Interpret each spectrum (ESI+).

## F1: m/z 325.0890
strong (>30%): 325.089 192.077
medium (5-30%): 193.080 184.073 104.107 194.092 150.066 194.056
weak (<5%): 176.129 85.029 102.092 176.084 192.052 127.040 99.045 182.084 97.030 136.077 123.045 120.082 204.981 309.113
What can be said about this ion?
The ion is C13H18NaO8+. Likely class: Organooxygen compounds. Another ion of the same compound would help confirm this. RT 33 s.

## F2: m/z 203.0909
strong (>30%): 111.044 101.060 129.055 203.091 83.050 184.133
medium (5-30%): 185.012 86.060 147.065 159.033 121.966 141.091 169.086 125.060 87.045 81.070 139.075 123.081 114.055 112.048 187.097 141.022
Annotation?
The ion is C9H15O5+. RT 53 s.

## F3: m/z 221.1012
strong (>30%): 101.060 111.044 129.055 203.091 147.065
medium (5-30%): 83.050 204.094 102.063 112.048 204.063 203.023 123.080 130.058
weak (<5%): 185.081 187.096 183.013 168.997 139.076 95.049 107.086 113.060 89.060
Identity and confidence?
C9H17O6+; most likely C9H16O6 as [M+H]+. No structure assigned. RT 59 s.
Structure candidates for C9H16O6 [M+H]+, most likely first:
6-(2,3-dihydroxypropoxy)-6-oxohexanoic acid, O=C(O)CCCCC(=O)OCC(O)CO: 0.16
6-(1,3-dihydroxypropan-2-yloxy)-6-oxohexanoic acid, O=C(O)CCCCC(=O)OC(CO)CO: 0.04
not listed: 0.80

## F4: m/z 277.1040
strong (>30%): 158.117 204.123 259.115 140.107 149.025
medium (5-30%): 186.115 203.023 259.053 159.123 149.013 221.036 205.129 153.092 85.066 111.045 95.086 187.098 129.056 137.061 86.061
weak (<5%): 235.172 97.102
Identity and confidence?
Not annotated. RT 63 s.

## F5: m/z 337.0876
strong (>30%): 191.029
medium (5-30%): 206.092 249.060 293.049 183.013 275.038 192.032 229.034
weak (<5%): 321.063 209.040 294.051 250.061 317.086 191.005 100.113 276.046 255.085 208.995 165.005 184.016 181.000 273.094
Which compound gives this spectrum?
Not annotated. RT 56 s.

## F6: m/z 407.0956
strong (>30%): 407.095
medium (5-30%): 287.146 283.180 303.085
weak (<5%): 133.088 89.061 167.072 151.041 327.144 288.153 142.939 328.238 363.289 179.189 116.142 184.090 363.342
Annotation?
Not annotated. RT 70 s.

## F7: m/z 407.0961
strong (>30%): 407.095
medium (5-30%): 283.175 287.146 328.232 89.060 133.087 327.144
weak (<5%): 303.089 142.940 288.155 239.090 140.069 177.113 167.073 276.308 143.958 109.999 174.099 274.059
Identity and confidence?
No confident match or formula. RT 76 s.

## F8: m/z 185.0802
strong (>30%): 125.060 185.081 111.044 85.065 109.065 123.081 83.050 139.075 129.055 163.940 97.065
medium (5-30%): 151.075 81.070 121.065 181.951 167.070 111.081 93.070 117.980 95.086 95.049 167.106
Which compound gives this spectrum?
C9H13O4+; most likely C9H12O4 as [M+H]+. No structure assigned. RT 66 s.
Structure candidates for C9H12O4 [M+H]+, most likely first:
Vanylglycol, COc1cc(C(O)CO)ccc1O: 0.17
9,10-dimethyl-2,4,7-trioxatricyclo[4.3.1.03,8]decan-5-one, CC1C2OC3C(OC2=O)OC1C3C: 0.03
not listed: 0.80

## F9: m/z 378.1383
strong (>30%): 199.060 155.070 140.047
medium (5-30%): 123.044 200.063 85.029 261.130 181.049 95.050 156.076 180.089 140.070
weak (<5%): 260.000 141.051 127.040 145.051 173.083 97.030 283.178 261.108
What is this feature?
[M+NH4]+ of C15H20O10: Glucosyringic acid, COc1cc(C(=O)O)cc(OC)c1OC1OC(CO)C(O)C(O)C1O, or an isomer much like it. Likely class: Tannins. RT 51 s.
Structure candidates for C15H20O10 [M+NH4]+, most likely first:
Glucosyringic acid, COc1cc(C(=O)O)cc(OC)c1OC1OC(CO)C(O)C(O)C1O: 0.40
Benzoic acid + 1O, 2MeO, O-Hex, COc1cc(C(=O)OC2OC(CO)C(O)C(O)C2O)cc(OC)c1O: 0.12
not listed: 0.48

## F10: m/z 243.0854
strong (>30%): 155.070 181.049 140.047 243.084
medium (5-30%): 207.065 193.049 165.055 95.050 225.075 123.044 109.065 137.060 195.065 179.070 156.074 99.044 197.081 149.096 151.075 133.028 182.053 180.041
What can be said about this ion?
Unassigned. RT 81 s.

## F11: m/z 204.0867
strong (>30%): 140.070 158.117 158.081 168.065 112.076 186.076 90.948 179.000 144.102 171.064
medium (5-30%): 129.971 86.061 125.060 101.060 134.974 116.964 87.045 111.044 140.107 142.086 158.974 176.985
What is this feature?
C8H14NO5+; most likely C8H13NO5 as [M+H]+. No structure assigned. Likely class: Carboxylic acids and derivatives. RT 32 s.

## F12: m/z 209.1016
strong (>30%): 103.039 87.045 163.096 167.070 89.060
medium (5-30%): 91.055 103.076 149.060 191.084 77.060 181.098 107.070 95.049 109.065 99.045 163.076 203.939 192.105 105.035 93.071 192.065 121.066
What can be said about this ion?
The ion is C8H17O6+. RT 39 s.

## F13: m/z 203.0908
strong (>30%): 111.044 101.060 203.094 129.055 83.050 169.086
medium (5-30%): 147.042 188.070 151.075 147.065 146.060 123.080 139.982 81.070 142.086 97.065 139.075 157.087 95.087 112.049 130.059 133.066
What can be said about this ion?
Unknown. RT 77 s.

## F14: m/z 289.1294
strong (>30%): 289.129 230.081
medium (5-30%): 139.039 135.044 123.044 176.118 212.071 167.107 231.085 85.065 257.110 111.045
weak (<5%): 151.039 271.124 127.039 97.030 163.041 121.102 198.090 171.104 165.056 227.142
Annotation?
C14H17N4O3+; most likely C14H16N4O3 as [M+H]+. No structure assigned. RT 45 s.

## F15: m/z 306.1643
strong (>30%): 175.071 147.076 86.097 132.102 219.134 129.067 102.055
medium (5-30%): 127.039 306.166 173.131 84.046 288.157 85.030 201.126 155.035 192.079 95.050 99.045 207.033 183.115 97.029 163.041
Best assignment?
C12H24N3O6+; most likely C12H23N3O6 as [M+H]+. No structure assigned. Likely class: Polypeptides. RT 40 s.
Structure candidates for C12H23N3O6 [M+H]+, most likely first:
Ser-Ser-Leu, CC(C)CC(NC(=O)C(CO)NC(=O)C(N)CO)C(=O)O: 0.49
Ser-Ser-Ile, CCC(C)C(NC(=O)C(CO)NC(=O)C(N)CO)C(=O)O: 0.10
not listed: 0.41

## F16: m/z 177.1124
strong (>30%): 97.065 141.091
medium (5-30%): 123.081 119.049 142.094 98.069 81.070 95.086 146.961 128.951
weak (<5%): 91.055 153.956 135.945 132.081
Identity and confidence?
C8H17O4+; most likely C8H16O4 as [M+H]+. No structure assigned. RT 44 s.
Structure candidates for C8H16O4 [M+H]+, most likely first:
CC(O)C1(O)CCC(O)OC1C (in silico): 0.18
2,3-Dihydropyrenophorolic acid, CC(O)CCC(O)CCC(=O)O: 0.04
not listed: 0.78

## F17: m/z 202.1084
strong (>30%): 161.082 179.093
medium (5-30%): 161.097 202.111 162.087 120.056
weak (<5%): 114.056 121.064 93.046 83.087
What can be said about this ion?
The ion is C10H12N5+. RT 14 s.

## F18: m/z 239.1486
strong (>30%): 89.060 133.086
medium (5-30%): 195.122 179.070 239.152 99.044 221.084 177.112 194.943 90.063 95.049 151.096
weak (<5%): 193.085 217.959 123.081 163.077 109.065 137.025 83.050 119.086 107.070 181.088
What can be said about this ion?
The ion is C10H23O6+. May be an in-source fragment. RT 75 s.

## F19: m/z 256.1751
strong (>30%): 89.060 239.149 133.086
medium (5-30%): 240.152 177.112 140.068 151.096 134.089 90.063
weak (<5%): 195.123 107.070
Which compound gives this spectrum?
C10H22O6, seen as [M+NH4]+; assigned to pentaethylene glycol, OCCOCCOCCOCCOCCO. Likely class: Organooxygen compounds. RT 52 s.
Structure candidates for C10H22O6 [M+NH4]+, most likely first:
pentaethylene glycol, OCCOCCOCCOCCOCCO: 0.91
not listed: 0.09

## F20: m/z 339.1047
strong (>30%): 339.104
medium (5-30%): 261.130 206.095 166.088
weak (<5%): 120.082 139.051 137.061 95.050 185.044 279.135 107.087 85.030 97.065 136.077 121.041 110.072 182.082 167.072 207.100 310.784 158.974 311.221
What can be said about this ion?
No confident match or formula. RT 37 s.

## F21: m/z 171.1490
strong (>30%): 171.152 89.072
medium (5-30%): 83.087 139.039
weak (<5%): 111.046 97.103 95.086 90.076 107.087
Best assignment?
No annotation. RT 19 s.

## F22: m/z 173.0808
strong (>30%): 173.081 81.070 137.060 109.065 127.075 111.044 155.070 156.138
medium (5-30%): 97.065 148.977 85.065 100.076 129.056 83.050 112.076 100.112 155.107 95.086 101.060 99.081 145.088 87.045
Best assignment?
The ion is C8H13O4+. RT 82 s.

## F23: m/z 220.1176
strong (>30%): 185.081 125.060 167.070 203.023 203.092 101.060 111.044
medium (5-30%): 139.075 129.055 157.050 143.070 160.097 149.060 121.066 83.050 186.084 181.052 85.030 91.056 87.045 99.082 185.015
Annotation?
The ion is C9H18NO5+. RT 49 s.

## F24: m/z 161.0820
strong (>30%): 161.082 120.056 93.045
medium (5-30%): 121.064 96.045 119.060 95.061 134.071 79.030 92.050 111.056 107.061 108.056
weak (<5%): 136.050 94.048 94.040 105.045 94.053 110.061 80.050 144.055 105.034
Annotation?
The ion is C8H9N4+. RT 16 s.

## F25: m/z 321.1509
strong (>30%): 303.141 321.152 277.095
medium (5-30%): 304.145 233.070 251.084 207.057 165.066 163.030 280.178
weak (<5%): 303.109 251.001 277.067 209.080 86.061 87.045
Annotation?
No annotation. RT 64 s.

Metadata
Listed for the study as a whole: Homo sapiens, environmental samples
Mass spectrometer: Orbitrap (Q-Exactive)
Study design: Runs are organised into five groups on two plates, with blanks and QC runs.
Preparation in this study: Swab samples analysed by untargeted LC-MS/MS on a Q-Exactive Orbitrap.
This injection: material: swab
